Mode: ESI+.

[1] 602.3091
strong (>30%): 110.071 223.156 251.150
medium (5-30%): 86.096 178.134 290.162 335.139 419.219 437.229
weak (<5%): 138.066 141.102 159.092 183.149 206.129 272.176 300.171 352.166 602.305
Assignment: Likely formula C32H39N7O5 ([M+H]+, ion C32H40N7O5+). RT = 282 s.
Assigned peaks: 86.096: C5H12N+; 110.071: C5H8N3+; 141.102: C7H13N2O+; 159.092: C10H11N2+; 178.134: C10H16N3+; 223.156: C11H19N4O+; 251.150: C12H19N4O2+; 290.162: C14H20N5O2+; 335.139: C20H19N2O3+; 419.219: C23H27N6O2+; 437.229: C23H29N6O3+; 602.305: C32H40N7O5+ (precursor)
Chance of each structure for C32H39N7O5 [M+H]+: 7% CC(C)CC(NC(=O)C(N)Cc1cnc[nH]1)C(=O)NC(Cc1c[nH]c2ccccc12)C(=O)NC(Cc1ccccc1)C(=O)O (in silico); 6% CCC(C)C(NC(=O)C(N)Cc1cnc[nH]1)C(=O)NC(Cc1c[nH]c2ccccc12)C(=O)NC(Cc1ccccc1)C(=O)O (in silico); 87% not listed

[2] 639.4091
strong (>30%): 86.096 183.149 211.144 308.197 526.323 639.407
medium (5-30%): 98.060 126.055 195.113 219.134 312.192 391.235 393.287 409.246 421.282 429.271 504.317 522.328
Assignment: Likely formula C31H54N6O8 ([M+H]+, ion C31H55N6O8+). RT = 283 s.
Assigned peaks: 86.096: C5H12N+; 98.060: C5H8NO+; 126.055: C6H8NO2+; 183.149: C10H19N2O+; 195.113: C10H15N2O2+; 211.144: C11H19N2O2+; 219.134: C9H19N2O4+; 308.197: C16H26N3O3+; 312.192: C15H26N3O4+; 391.235: C20H31N4O4+; 393.287: C21H37N4O3+; 409.246: C20H33N4O5+; 421.282: C22H37N4O4+; 429.271: C20H37N4O6+; 504.317: C26H42N5O5+; 522.328: C26H44N5O6+; 526.323: C25H44N5O7+; 639.407: C31H55N6O8+ (precursor)

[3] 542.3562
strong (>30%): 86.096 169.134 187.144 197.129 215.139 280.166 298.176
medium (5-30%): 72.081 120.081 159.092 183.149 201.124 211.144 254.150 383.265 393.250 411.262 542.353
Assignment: Likely formula C26H47N5O7 ([M+H]+, ion C26H48N5O7+). RT = 283 s.
Assigned peaks: 72.081: C4H10N+; 86.096: C5H12N+; 120.081: C8H10N+; 159.092: C10H11N2+; 169.134: C9H17N2O+; 183.149: C10H19N2O+; 187.144: C9H19N2O2+; 197.129: C10H17N2O2+; 201.124: C9H17N2O3+; 211.144: C11H19N2O2+; 215.139: C10H19N2O3+; 254.150: C12H20N3O3+; 280.166: C14H22N3O3+; 298.176: C14H24N3O4+; 383.265: C19H35N4O4+; 393.250: C20H33N4O4+; 542.353: C26H48N5O7+ (precursor)

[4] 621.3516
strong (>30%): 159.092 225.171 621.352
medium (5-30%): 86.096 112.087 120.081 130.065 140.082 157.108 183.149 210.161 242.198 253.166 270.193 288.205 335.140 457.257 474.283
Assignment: Likely formula C32H44N8O5 ([M+H]+, ion C32H45N8O5+). RT = 283 s.
Assigned peaks: 86.096: C5H12N+; 112.087: C5H10N3+; 120.081: C8H10N+; 130.065: C9H8N+; 140.082: C6H10N3O+; 157.108: C6H13N4O+; 159.092: C10H11N2+; 183.149: C10H19N2O+; 210.161: C11H20N3O+; 225.171: C11H21N4O+; 242.198: C11H24N5O+; 253.166: C12H21N4O2+; 270.193: C12H24N5O2+; 335.140: C20H19N2O3+; 457.257: C23H33N6O4+; 474.283: C23H36N7O4+; 621.352: C32H45N8O5+ (precursor)
Chance of each structure for C32H44N8O5 [M+H]+: 12% CCC(C)C(NC(=O)C(N)CCCNC(=N)N)C(=O)NC(Cc1c[nH]c2ccccc12)C(=O)NC(Cc1ccccc1)C(=O)O (in silico); 5% CC(C)CC(NC(=O)C(N)CCCNC(=N)N)C(=O)NC(Cc1c[nH]c2ccccc12)C(=O)NC(Cc1ccccc1)C(=O)O (in silico); 83% not listed

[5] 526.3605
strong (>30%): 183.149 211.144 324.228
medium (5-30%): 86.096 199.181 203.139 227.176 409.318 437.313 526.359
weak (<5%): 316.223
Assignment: Likely formula C26H47N5O6 ([M+H]+, ion C26H48N5O6+). RT = 285 s.
Assigned peaks: 86.096: C5H12N+; 183.149: C10H19N2O+; 199.181: C11H23N2O+; 203.139: C9H19N2O3+; 211.144: C11H19N2O2+; 227.176: C12H23N2O2+; 316.223: C15H30N3O4+; 324.228: C17H30N3O3+; 409.318: C22H41N4O3+; 437.313: C23H41N4O4+ (C3H7NO2 lost); 526.359: C26H48N5O6+ (precursor)

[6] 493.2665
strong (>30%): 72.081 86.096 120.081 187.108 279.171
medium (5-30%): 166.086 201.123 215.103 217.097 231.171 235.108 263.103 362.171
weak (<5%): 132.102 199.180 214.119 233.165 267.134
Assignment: Likely formula C24H36N4O7 ([M+H]+, ion C24H37N4O7+). Class: Polypeptides. RT = 287 s.
Assigned peaks: 72.081: C4H10N+; 86.096: C5H12N+; 120.081: C8H10N+; 166.086: C9H12NO2+; 187.108: C8H15N2O3+; 201.123: C9H17N2O3+; 215.103: C9H15N2O4+; 217.097: C12H13N2O2+; 231.171: C11H23N2O3+; 233.165: C14H21N2O+; 235.108: C12H15N2O3+; 263.103: C13H15N2O4+; 267.134: C13H19N2O4+; 279.171: C15H23N2O3+; 362.171: C18H24N3O5+

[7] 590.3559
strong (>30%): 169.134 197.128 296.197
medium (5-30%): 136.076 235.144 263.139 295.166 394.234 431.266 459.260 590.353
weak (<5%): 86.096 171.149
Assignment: Likely formula C30H47N5O7 ([M+H]+, ion C30H48N5O7+). RT = 287 s.
Assigned peaks: 136.076: C8H10NO+; 169.134: C9H17N2O+; 197.128: C10H17N2O2+; 235.144: C13H19N2O2+; 263.139: C14H19N2O3+; 295.166: C15H23N2O4+; 296.197: C15H26N3O3+; 394.234: C20H32N3O5+; 431.266: C23H35N4O4+; 459.260: C24H35N4O5+; 590.353: C30H48N5O7+ (precursor)
Chance of each structure for C30H47N5O7 [M+H]+: 11% CC(C)CC(NC(=O)C(Cc1ccc(O)cc1)NC(=O)C(NC(=O)C(NC(=O)C1CCCN1)C(C)C)C(C)C)C(=O)O (in silico); 6% CCC(C)C(NC(=O)C(Cc1ccc(O)cc1)NC(=O)C(NC(=O)C(NC(=O)C1CCCN1)C(C)C)C(C)C)C(=O)O (in silico); 3% CCC(C)C(NC(=O)C(NC(=O)C(Cc1ccc(O)cc1)NC(=O)C(NC(=O)C1CCCN1)C(C)C)C(C)C)C(=O)O (in silico); 80% not listed

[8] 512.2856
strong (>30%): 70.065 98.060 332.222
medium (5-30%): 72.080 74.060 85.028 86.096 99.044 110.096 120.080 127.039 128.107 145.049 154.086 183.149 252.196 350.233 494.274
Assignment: Composition C26H42NO9+; not identified further. RT = 290 s.
Assigned peaks: 70.065: C4H8N+; 72.080: C4H10N+; 74.060: C3H8NO+; 85.028: C4H5O2+; 86.096: C5H12N+; 98.060: C5H8NO+; 99.044: C5H7O2+; 110.096: C7H12N+; 120.080: C8H10N+; 127.039: C6H7O3+; 128.107: C7H14NO+; 145.049: C6H9O4+; 154.086: C8H12NO2+; 252.196: C15H26NO2+; 332.222: C20H30NO3+; 350.233: C20H32NO4+; 494.274: C26H40NO8+ (H2O lost)

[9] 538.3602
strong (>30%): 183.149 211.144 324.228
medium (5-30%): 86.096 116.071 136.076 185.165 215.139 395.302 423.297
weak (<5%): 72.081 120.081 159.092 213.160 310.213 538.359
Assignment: Likely formula C27H47N5O6 ([M+H]+, ion C27H48N5O6+). RT = 291 s.
Assigned peaks: 86.096: C5H12N+; 116.071: C5H10NO2+; 136.076: C8H10NO+; 159.092: C10H11N2+; 183.149: C10H19N2O+; 185.165: C10H21N2O+; 211.144: C11H19N2O2+; 215.139: C10H19N2O3+; 310.213: C16H28N3O3+; 324.228: C17H30N3O3+; 395.302: C21H39N4O3+; 423.297: C22H39N4O4+; 538.359: C27H48N5O6+ (precursor)

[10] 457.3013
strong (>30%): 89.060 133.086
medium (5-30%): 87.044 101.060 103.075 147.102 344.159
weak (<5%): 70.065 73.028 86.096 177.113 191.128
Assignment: Likely formula C21H44O10 ([M+H]+, ion C21H45O10+). RT = 292 s.
Assigned peaks: 87.044: C4H7O2+; 89.060: C4H9O2+; 101.060: C5H9O2+; 103.075: C5H11O2+; 147.102: C7H15O3+

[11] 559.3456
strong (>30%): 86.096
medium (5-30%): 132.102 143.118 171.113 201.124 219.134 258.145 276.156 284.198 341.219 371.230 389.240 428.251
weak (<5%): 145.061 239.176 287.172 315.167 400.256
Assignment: Likely formula C25H46N6O8 ([M+H]+, ion C25H47N6O8+). RT = 293 s.
Assigned peaks: 86.096: C5H12N+; 132.102: C6H14NO2+; 143.118: C7H15N2O+; 145.061: C5H9N2O3+; 171.113: C8H15N2O2+; 201.124: C9H17N2O3+; 219.134: C9H19N2O4+; 239.176: C13H23N2O2+; 258.145: C11H20N3O4+; 276.156: C11H22N3O5+; 284.198: C14H26N3O3+; 315.167: C13H23N4O5+; 341.219: C16H29N4O4+; 371.230: C17H31N4O5+; 389.240: C17H33N4O6+; 400.256: C18H34N5O5+; 428.251: C19H34N5O6+

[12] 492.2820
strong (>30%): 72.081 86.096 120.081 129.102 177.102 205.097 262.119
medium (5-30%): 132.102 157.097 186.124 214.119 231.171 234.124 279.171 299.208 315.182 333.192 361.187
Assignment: Likely formula C24H37N5O6 ([M+H]+, ion C24H38N5O6+). RT = 293 s.
Assigned peaks: 72.081: C4H10N+; 86.096: C5H12N+; 120.081: C8H10N+; 129.102: C6H13N2O+; 132.102: C6H14NO2+; 157.097: C7H13N2O2+; 177.102: C10H13N2O+; 186.124: C8H16N3O2+; 205.097: C11H13N2O2+; 214.119: C9H16N3O3+; 231.171: C11H23N2O3+; 234.124: C12H16N3O2+; 262.119: C13H16N3O3+; 279.171: C15H23N2O3+; 299.208: C14H27N4O3+; 315.182: C17H23N4O2+; 333.192: C17H25N4O3+; 361.187: C18H25N4O4+
Chance of each structure for C24H37N5O6 [M+H]+: 12% CC(C)CC(NC(=O)C(NC(=O)CNC(=O)CNC(=O)C(N)Cc1ccccc1)C(C)C)C(=O)O (in silico); 5% CC(C)CC(NC(=O)C(NC(=O)CNC(=O)C(Cc1ccccc1)NC(=O)CN)C(C)C)C(=O)O (in silico); 83% not listed

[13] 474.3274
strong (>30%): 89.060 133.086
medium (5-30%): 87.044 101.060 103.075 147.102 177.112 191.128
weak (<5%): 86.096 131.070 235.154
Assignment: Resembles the [M+NH4]+ spectrum of undecaethylene glycol (OCCOCCOCCOCCOCCOCCOCCOCCOCCOCCOCCO, m/z 520.3328); the precursor differs by -CH2O2. That gives C21H44O10 ([M+NH4]+). Treat the relationship as a lead only. RT = 294 s.
Assigned peaks: 87.044: C4H7O2+; 89.060: C4H9O2+; 131.070: C6H11O3+; 177.112: C8H17O4+

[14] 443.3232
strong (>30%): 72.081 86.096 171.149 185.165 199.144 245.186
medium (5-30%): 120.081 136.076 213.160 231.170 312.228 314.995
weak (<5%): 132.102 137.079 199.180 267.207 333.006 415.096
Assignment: Likely formula C22H42N4O5 ([M+H]+, ion C22H43N4O5+). RT = 294 s.
Assigned peaks: 72.081: C4H10N+; 86.096: C5H12N+; 120.081: C8H10N+; 132.102: C6H14NO2+; 136.076: C8H10NO+; 171.149: C9H19N2O+; 185.165: C10H21N2O+; 199.144: C10H19N2O2+; 213.160: C11H21N2O2+; 231.170: C11H23N2O3+; 245.186: C12H25N2O3+; 312.228: C16H30N3O3+

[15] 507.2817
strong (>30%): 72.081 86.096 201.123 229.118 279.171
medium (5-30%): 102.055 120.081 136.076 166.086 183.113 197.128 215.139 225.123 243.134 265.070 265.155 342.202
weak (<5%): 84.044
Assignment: Likely formula C25H38N4O7 ([M+H]+, ion C25H39N4O7+). RT = 295 s.
Assigned peaks: 72.081: C4H10N+; 84.044: C4H6NO+; 86.096: C5H12N+; 102.055: C4H8NO2+; 120.081: C8H10N+; 136.076: C8H10NO+; 166.086: C9H12NO2+; 183.113: C9H15N2O2+; 197.128: C10H17N2O2+; 201.123: C9H17N2O3+; 215.139: C10H19N2O3+; 225.123: C11H17N2O3+; 229.118: C10H17N2O4+; 243.134: C11H19N2O4+; 265.070: C11H11N3O5+•; 265.155: C14H21N2O3+; 279.171: C15H23N2O3+; 342.202: C16H28N3O5+

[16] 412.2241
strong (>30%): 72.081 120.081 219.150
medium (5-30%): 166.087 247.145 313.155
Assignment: Likely formula C23H29N3O4 ([M+H]+, ion C23H30N3O4+). RT = 296 s.
Assigned peaks: 72.081: C4H10N+; 120.081: C8H10N+; 166.087: C9H12NO2+; 219.150: C13H19N2O+; 247.145: C14H19N2O2+; 313.155: C18H21N2O3+ (C5H9NO lost)
Chance of each structure for C23H29N3O4 [M+H]+: 30% Val-Phe-Phe, CC(C)C(N)C(=O)NC(Cc1ccccc1)C(=O)NC(Cc1ccccc1)C(=O)O; 4% Phe-Val-Phe, CC(C)C(NC(=O)C(N)Cc1ccccc1)C(=O)NC(Cc1ccccc1)C(=O)O; 66% not listed

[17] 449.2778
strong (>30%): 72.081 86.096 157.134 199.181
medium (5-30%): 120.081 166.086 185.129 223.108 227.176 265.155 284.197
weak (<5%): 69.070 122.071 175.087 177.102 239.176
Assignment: Likely formula C23H36N4O5 ([M+H]+, ion C23H37N4O5+). Class: Polypeptides. RT = 296 s.
Assigned peaks: 72.081: C4H10N+; 86.096: C5H12N+; 120.081: C8H10N+; 122.071: C6H8N3+; 157.134: C8H17N2O+; 166.086: C9H12NO2+; 175.087: C10H11N2O+; 177.102: C10H13N2O+; 185.129: C9H17N2O2+; 199.181: C11H23N2O+; 223.108: C11H15N2O3+; 227.176: C12H23N2O2+; 265.155: C14H21N2O3+; 284.197: C14H26N3O3+

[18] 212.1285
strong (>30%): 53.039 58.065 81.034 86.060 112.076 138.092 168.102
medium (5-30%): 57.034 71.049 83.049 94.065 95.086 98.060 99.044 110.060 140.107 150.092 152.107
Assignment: Composition C11H18NO3+; not identified further. RT = 297 s.
Assigned peaks: 53.039: C4H5+; 57.034: C3H5O+; 58.065: C3H8N+; 71.049: C4H7O+; 81.034: C5H5O+; 83.049: C5H7O+; 86.060: C4H8NO+; 94.065: C6H8N+; 95.086: C7H11+; 98.060: C5H8NO+; 99.044: C5H7O2+; 110.060: C6H8NO+; 112.076: C6H10NO+; 138.092: C8H12NO+ (C3H6O2 lost); 140.107: C8H14NO+ (C3H4O2 lost); 150.092: C9H12NO+ (C2H6O2 lost); 152.107: C9H14NO+ (C2H4O2 lost); 168.102: C9H14NO2+ (C2H4O lost)

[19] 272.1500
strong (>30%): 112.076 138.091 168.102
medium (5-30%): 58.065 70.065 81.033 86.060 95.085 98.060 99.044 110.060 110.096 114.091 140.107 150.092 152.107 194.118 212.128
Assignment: Composition C13H22NO5+; not identified further. RT = 297 s.
Assigned peaks: 58.065: C3H8N+; 70.065: C4H8N+; 81.033: C5H5O+; 86.060: C4H8NO+; 95.085: C7H11+; 98.060: C5H8NO+; 99.044: C5H7O2+; 110.060: C6H8NO+; 110.096: C7H12N+; 112.076: C6H10NO+; 114.091: C6H12NO+; 138.091: C8H12NO+; 140.107: C8H14NO+; 150.092: C9H12NO+; 152.107: C9H14NO+; 168.102: C9H14NO2+; 194.118: C11H16NO2+ (C2H6O3 lost); 212.128: C11H18NO3+ (C2H4O2 lost)

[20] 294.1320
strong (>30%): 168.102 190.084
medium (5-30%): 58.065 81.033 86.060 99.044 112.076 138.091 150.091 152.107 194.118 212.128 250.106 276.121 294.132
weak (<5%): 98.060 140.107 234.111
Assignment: Composition C13H21NNaO5+; not identified further. Another ion of the same compound would help confirm this. RT = 298 s.
Assigned peaks: 58.065: C3H8N+; 81.033: C5H5O+; 86.060: C4H8NO+; 98.060: C5H8NO+; 99.044: C5H7O2+; 112.076: C6H10NO+; 138.091: C8H12NO+; 140.107: C8H14NO+; 150.091: C9H12NO+; 152.107: C9H14NO+; 168.102: C9H14NO2+; 190.084: C9H13NNaO2+; 194.118: C11H16NO2+; 212.128: C11H18NO3+ (C2H3NaO2 lost); 234.111: C11H17NNaO3+ (C2H4O2 lost); 250.106: C11H17NNaO4+ (C2H4O lost); 276.121: C13H19NNaO4+ (H2O lost); 294.132: C13H21NNaO5+ (precursor)

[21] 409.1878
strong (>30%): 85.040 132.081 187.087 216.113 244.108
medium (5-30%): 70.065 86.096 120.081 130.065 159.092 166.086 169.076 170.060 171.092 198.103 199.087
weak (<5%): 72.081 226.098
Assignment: Composition C22H25N4O4+; not identified further. RT = 298 s.
Assigned peaks: 70.065: C4H8N+; 72.081: C4H10N+; 85.040: C3H5N2O+; 86.096: C5H12N+; 120.081: C8H10N+; 130.065: C9H8N+; 132.081: C9H10N+; 159.092: C10H11N2+; 166.086: C9H12NO2+; 169.076: C11H9N2+; 170.060: C11H8NO+; 171.092: C11H11N2+; 187.087: C11H11N2O+; 198.103: C12H12N3+; 199.087: C12H11N2O+; 216.113: C12H14N3O+; 226.098: C13H12N3O+; 244.108: C13H14N3O2+

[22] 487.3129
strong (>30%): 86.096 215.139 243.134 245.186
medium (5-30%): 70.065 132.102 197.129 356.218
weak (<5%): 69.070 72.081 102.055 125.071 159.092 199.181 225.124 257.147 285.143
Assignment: Likely formula C23H42N4O7 ([M+H]+, ion C23H43N4O7+). RT = 298 s.
Assigned peaks: 70.065: C4H8N+; 72.081: C4H10N+; 86.096: C5H12N+; 132.102: C6H14NO2+; 197.129: C10H17N2O2+; 215.139: C10H19N2O3+; 243.134: C11H19N2O4+; 245.186: C12H25N2O3+; 356.218: C17H30N3O5+
Chance of each structure for C23H42N4O7 [M+H]+: 6% CCC(C)C(N)C(=O)NC(CCC(=O)O)C(=O)NC(C(=O)NC(CC(C)C)C(=O)O)C(C)CC (in silico); 5% CCC(C)C(N)C(=O)NC(CCC(=O)O)C(=O)NC(C(=O)NC(C(=O)O)C(C)CC)C(C)CC (in silico); 89% not listed

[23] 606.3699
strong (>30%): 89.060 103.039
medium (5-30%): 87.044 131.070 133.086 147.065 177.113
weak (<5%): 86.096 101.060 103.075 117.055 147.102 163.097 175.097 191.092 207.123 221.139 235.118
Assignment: Likely formula C26H52O14 ([M+NH4]+, ion C26H56NO14+). RT = 299 s.
Assigned peaks: 87.044: C4H7O2+; 89.060: C4H9O2+; 103.039: C4H7O3+; 103.075: C5H11O2+; 117.055: C5H9O3+; 131.070: C6H11O3+; 147.065: C6H11O4+; 177.113: C8H17O4+
Chance of each structure for C26H52O14 [M+NH4]+: 11% CCOC(=O)COCCOCCOCCOCCOCCOCCOCCOCCOCCOCCOCCO (in silico); 6% COC(=O)CCOCCOCCOCCOCCOCCOCCOCCOCCOCCOCCOCCO; 83% not listed

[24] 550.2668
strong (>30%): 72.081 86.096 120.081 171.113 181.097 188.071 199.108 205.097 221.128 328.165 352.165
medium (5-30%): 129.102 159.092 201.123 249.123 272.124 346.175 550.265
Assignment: Likely formula C29H35N5O6 ([M+H]+, ion C29H36N5O6+). RT = 300 s.
Assigned peaks: 72.081: C4H10N+; 86.096: C5H12N+; 120.081: C8H10N+; 129.102: C6H13N2O+; 159.092: C10H11N2+; 171.113: C8H15N2O2+; 181.097: C9H13N2O2+; 188.071: C11H10NO2+; 199.108: C9H15N2O3+; 201.123: C9H17N2O3+; 205.097: C11H13N2O2+; 221.128: C12H17N2O2+; 249.123: C13H17N2O3+; 272.124: C11H18N3O5+; 328.165: C18H22N3O3+; 346.175: C18H24N3O4+; 352.165: C20H22N3O3+; 550.265: C29H36N5O6+ (precursor)
Chance of each structure for C29H35N5O6 [M+H]+: 23% CC(O)C(NC(=O)C1CCCN1)C(=O)NC(Cc1ccccc1)C(=O)NC(Cc1c[nH]c2ccccc12)C(=O)O (in silico); 77% not listed

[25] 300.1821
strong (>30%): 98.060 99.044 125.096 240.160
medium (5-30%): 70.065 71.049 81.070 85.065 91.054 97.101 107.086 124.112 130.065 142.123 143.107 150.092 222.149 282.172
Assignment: Composition C15H26NO5+; not identified further. RT = 301 s.
Assigned peaks: 70.065: C4H8N+; 71.049: C4H7O+; 81.070: C6H9+; 85.065: C5H9O+; 91.054: C7H7+; 97.101: C7H13+; 98.060: C5H8NO+; 99.044: C5H7O2+; 107.086: C8H11+; 124.112: C8H14N+; 125.096: C8H13O+; 130.065: C9H8N+; 142.123: C8H16NO+; 143.107: C8H15O2+; 150.092: C9H12NO+; 222.149: C13H20NO2+ (C2H6O3 lost); 240.160: C13H22NO3+ (C2H4O2 lost)

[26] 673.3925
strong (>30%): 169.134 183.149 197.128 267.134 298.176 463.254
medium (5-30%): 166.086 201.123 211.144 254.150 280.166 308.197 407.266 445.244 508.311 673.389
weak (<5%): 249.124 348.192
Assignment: Likely formula C34H52N6O8 ([M+H]+, ion C34H53N6O8+). RT = 301 s.
Assigned peaks: 166.086: C9H12NO2+; 169.134: C9H17N2O+; 183.149: C10H19N2O+; 197.128: C10H17N2O2+; 201.123: C9H17N2O3+; 211.144: C11H19N2O2+; 249.124: C13H17N2O3+; 254.150: C12H20N3O3+; 267.134: C13H19N2O4+; 280.166: C14H22N3O3+; 298.176: C14H24N3O4+; 308.197: C16H26N3O3+; 348.192: C18H26N3O4+; 445.244: C23H33N4O5+; 463.254: C23H35N4O6+; 673.389: C34H53N6O8+ (precursor)

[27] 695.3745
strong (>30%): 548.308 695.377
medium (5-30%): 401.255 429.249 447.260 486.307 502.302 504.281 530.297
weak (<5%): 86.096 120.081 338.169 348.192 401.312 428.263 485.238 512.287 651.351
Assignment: Likely formula C34H52N6O8 ([M+Na]+, ion C34H52N6NaO8+). Another ion of the same compound would help confirm this. RT = 302 s.
Assigned peaks: 348.192: C18H26N3O4+; 447.260: C23H35N4O5+; 502.302: C26H40N5O5+; 695.377: C34H52N6NaO8+ (precursor)

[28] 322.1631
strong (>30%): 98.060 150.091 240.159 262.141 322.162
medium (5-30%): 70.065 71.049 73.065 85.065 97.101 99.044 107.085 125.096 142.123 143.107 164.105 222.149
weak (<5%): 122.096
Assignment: Composition C15H25NNaO5+; not identified further. Another ion of the same compound would help confirm this. RT = 302 s.
Assigned peaks: 70.065: C4H8N+; 71.049: C4H7O+; 73.065: C4H9O+; 85.065: C5H9O+; 97.101: C7H13+; 98.060: C5H8NO+; 99.044: C5H7O2+; 107.085: C8H11+; 122.096: C8H12N+; 125.096: C8H13O+; 142.123: C8H16NO+; 143.107: C8H15O2+; 150.091: C9H12NO+; 164.105: C8H15NNaO+; 222.149: C13H20NO2+; 240.159: C13H22NO3+ (C2H3NaO2 lost); 262.141: C13H21NNaO3+ (C2H4O2 lost); 322.162: C15H25NNaO5+ (precursor)

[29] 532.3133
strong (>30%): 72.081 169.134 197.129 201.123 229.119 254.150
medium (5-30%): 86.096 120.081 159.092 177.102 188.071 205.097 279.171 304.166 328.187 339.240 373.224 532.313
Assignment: Likely formula C27H41N5O6 ([M+H]+, ion C27H42N5O6+). RT = 303 s.
Assigned peaks: 72.081: C4H10N+; 86.096: C5H12N+; 120.081: C8H10N+; 159.092: C10H11N2+; 169.134: C9H17N2O+; 177.102: C10H13N2O+; 188.071: C11H10NO2+; 197.129: C10H17N2O2+; 201.123: C9H17N2O3+; 205.097: C11H13N2O2+; 229.119: C10H17N2O4+; 254.150: C12H20N3O3+; 279.171: C15H23N2O3+; 304.166: C16H22N3O3+; 328.187: C15H26N3O5+; 339.240: C17H31N4O3+; 373.224: C20H29N4O3+; 532.313: C27H42N5O6+ (precursor)

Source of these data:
Sample origin: Burkholderia
Instrument: Orbitrap ID-X
Preparation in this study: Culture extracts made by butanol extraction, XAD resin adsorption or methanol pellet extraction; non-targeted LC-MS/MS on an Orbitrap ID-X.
Genotype: empty vector control
Method: Orbitrap ID-X LC-MS/MS
Extract: XAD resin
Title: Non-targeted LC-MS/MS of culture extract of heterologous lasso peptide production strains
